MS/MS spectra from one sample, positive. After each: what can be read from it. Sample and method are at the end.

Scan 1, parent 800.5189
339.2884 [129](C21H39O3+)  184.0727 [999](C5H15NO4P+)
Assignment: Level 3: PC 38:9 | C46H74NO8P | [M+H]+.

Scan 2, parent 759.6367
184.0728 [999](C5H15NO4P+)
Assignment: [M+H]+ of SM 38:1;O2, C43H87N2O6P. Confidence 1.00.

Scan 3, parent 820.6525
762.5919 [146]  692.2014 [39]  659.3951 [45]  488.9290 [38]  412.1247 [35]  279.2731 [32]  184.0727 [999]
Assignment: Unknown.

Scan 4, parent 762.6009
762.5987 [61](C42H85NO8P+ (precursor))  184.0728 [999](C5H15NO4P+)
Assignment: Likely formula C42H84NO8P ([M+H]+, ion C42H85NO8P+). Class: Glycerophospholipids. Confidence 1.00.

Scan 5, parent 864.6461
864.6352 [126](C50H91NO8P+ (precursor))  703.1393 [103]  578.5715 [141]  426.0945 [88]  342.3581 [163]  341.3513 [257]  299.7210 [103]  275.3282 [88]  233.9297 [100]  184.0730 [999](C5H15NO4P+)  100.8764 [88]
Assignment: [M+H]+ of PC 42:5, C50H90NO8P (rule-based lipid annotation).

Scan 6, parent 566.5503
548.5388 [204](C36H70NO2+ (loss of H2O))  530.5280 [31]  282.2776 [147](C18H36NO+)  264.2674 [999](C18H34N+)  252.2682 [92](C17H34N+)
Assignment: [M+H]+ of Cer 18:1;O2/18:0, C36H71NO3 (rule-based lipid annotation).

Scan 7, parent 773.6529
632.5673 [76]  185.0763 [82]  184.0728 [999](C5H15NO4P+)
Assignment: [M+H]+ of SM 39:1;O2, C44H89N2O6P. Confidence 0.97.

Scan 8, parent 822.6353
822.6385 [91](C48H89NO7P+ (precursor))  184.0727 [999](C5H15NO4P+)
Assignment: ether phosphatidylcholine; PC O-40:5; C48H88NO7P; [M+H]+.

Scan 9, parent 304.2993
304.2983 [999](C21H38N+ (precursor))  230.2020 [80](C17H26+•)  217.1012 [81]  111.1164 [197](C8H15+)
Assignment: Composition C21H38N+; not identified further. Confidence 0.98.

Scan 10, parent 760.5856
184.0728 [999](C5H15NO4P+)
Assignment: Likely formula C42H82NO8P ([M+H]+, ion C42H83NO8P+). Confidence 0.94.

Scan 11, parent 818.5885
633.5795 [999](C41H77O4+)  633.4761 [48]  579.5336 [86](C37H71O4+)  268.3005 [30]  186.0772 [39]  184.0729 [88]  95.0851 [31]
Assignment: Fragments are those of a phosphatidylserine. Mass fits PS 38:1, C44H84NO10P, as [M+H]+.

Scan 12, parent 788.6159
788.6131 [65](C44H87NO8P+ (precursor))  184.0728 [999](C5H15NO4P+)
Assignment: Likely formula C44H86NO8P ([M+H]+, ion C44H87NO8P+). Confidence 0.95.

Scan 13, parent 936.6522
659.5948 [999](C43H79O4+)
Assignment: Fragments are those of a phosphatidylinositol. Mass fits PI 40:2, C49H91O13P, as [M+NH4]+.

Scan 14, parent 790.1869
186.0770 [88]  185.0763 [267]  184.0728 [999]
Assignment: Not annotated.

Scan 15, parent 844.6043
659.5948 [999](C43H79O4+)  605.5480 [211](C39H73O4+)  95.0852 [43](C7H11+)
Assignment: [M+H]+ of PS 40:2, C46H86NO10P (rule-based lipid annotation).

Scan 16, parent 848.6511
295.7923 [77]  184.0727 [999](C5H15NO4P+)  165.0185 [82](C8H5O4+)  69.9823 [65]  63.0096 [67]
Assignment: [M+H]+ of PC O-42:6, C50H90NO7P (rule-based lipid annotation).

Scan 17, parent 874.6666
874.6650 [63](C52H93NO7P+ (precursor))  863.7394 [51]  539.1127 [51]  279.1951 [44](C17H27O3+)  184.0728 [999](C5H15NO4P+)  117.0758 [50]
Assignment: Level 3: PC O-44:7 | C52H92NO7P | [M+H]+. Only the total of carbons and double bonds is known.

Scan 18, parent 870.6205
759.2651 [185]  685.6103 [999](C45H81O4+)  678.5383 [176](C37H77NO7P+)  606.9355 [180]  318.3352 [157]  161.8599 [140]  84.0663 [191]
Assignment: Fragments are those of a phosphatidylserine. Mass fits PS 42:3, C48H88NO10P, as [M+H]+.

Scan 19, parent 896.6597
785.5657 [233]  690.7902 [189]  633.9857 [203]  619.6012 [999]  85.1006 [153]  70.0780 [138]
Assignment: No confident match or formula.

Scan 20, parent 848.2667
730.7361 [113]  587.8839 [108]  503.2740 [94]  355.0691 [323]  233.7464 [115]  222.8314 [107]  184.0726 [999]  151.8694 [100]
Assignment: No confident match or formula.

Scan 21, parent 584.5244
549.4857 [515](C35H65O4+ (loss of H2O + NH3))  313.2724 [999](C19H37O3+)  311.2566 [656](C19H35O3+)  279.9044 [32]  239.2374 [44]  237.2206 [44](C16H29O+)  219.2098 [49](C16H27+)  137.1327 [40]  97.1014 [38]  95.0853 [60](C7H11+)  57.0701 [36]
Assignment: diacylglycerol; DG 16:0_16:1; C35H66O5; [M+NH4]+.

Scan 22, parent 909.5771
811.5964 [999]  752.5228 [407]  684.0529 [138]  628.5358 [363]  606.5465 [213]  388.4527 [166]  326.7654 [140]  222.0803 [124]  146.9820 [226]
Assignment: Not annotated.

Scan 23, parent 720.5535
605.5467 [32]  579.5323 [999](C37H71O4+)  184.0726 [928](C5H15NO4P+)
Assignment: Composition C39H79NO8P+; not identified further. Confidence 1.00.

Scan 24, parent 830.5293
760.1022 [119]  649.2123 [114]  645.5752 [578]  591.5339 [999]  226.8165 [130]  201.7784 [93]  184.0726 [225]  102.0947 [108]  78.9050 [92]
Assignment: No annotation.

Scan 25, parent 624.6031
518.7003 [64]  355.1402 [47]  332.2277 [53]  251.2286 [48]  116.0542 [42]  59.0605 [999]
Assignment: Unknown.

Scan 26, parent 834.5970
834.6035 [771](C48H85NO8P+ (precursor))  775.5118 [477]  651.5231 [508]  459.9068 [271]  184.0732 [999](C5H15NO4P+)  101.0875 [232]  92.1059 [225]
Assignment: Lipid: PC 40:6 (C48H84NO8P, [M+H]+).

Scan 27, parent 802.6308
802.6285 [64](C45H89NO8P+ (precursor))  184.0727 [999](C5H15NO4P+)
Assignment: Likely formula C45H88NO8P ([M+H]+, ion C45H89NO8P+). Class: Glycerophospholipids. Confidence 1.00.

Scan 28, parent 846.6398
846.6279 [82](C50H89NO7P+ (precursor))  688.4742 [57]  661.5947 [133]  607.5546 [677]  606.5472 [55]  605.5449 [138]  321.1885 [54]  253.8166 [50]  184.0728 [999](C5H15NO4P+)  170.8233 [38]  154.0933 [46]  78.0929 [37]
Assignment: [M+H]+ of PC O-42:7, C50H88NO7P (rule-based lipid annotation).

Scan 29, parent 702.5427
561.5220 [75](C37H69O3+)  392.2906 [94](C20H43NO4P+)  364.2594 [221](C18H39NO4P+)  339.2878 [999](C21H39O3+)  313.2712 [32]  311.2568 [348](C19H35O3+)  279.2665 [63](C19H35O+)  121.1008 [45](C9H13+)  97.1012 [43](C7H13+)  95.0853 [36]  83.0852 [41](C6H11+)  81.0697 [44](C6H9+)
Assignment: Likely formula C39H76NO7P ([M+H]+, ion C39H77NO7P+). Confidence 0.97.

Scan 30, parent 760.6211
760.6172 [63](C43H87NO7P+ (precursor))  184.0727 [999](C5H15NO4P+)
Assignment: [M+H]+ of PC O-35:1, C43H86NO7P. Confidence 0.93.

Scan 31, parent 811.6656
752.5247 [42]  628.5320 [59]  184.0727 [999](C5H15NO4P+)  146.9812 [67]  86.0962 [41](C5H12N+)
Assignment: [M+H]+ of SM 42:3;O2, C47H91N2O6P. Confidence 0.99.

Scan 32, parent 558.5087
541.4033 [59]  523.4711 [999](C33H63O4+ (loss of H2O + NH3))  313.2726 [948](C19H37O3+)  285.2412 [969](C17H33O3+)  153.1258 [37]  95.0850 [49](C7H11+)  85.1006 [38]  81.0696 [55](C6H9+)  75.9392 [33]  71.0856 [50](C5H11+)  57.0700 [77](C4H9+)
Assignment: [M+NH4]+ of DG 14:0_16:0, C33H64O5 (rule-based lipid annotation).

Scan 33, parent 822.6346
822.6293 [53](C48H89NO7P+ (precursor))  184.0727 [999](C5H15NO4P+)
Assignment: ether phosphatidylcholine; PC O-40:5; C48H88NO7P; [M+H]+.

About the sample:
Organism: Homo sapiens
MS platform: Thermo Q Exactive Orbitrap
Study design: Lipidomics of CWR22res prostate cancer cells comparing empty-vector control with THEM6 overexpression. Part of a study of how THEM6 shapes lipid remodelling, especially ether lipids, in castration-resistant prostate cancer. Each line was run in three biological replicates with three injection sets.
This injection: strain: CWR22res; genotype: empty vector control; material: prostate cancer cells; extract: butanol-methanol 1:1; chromatography: Reversed phase; Acquity CSH C18 (100 x 2.1mm, 1.7um)
Data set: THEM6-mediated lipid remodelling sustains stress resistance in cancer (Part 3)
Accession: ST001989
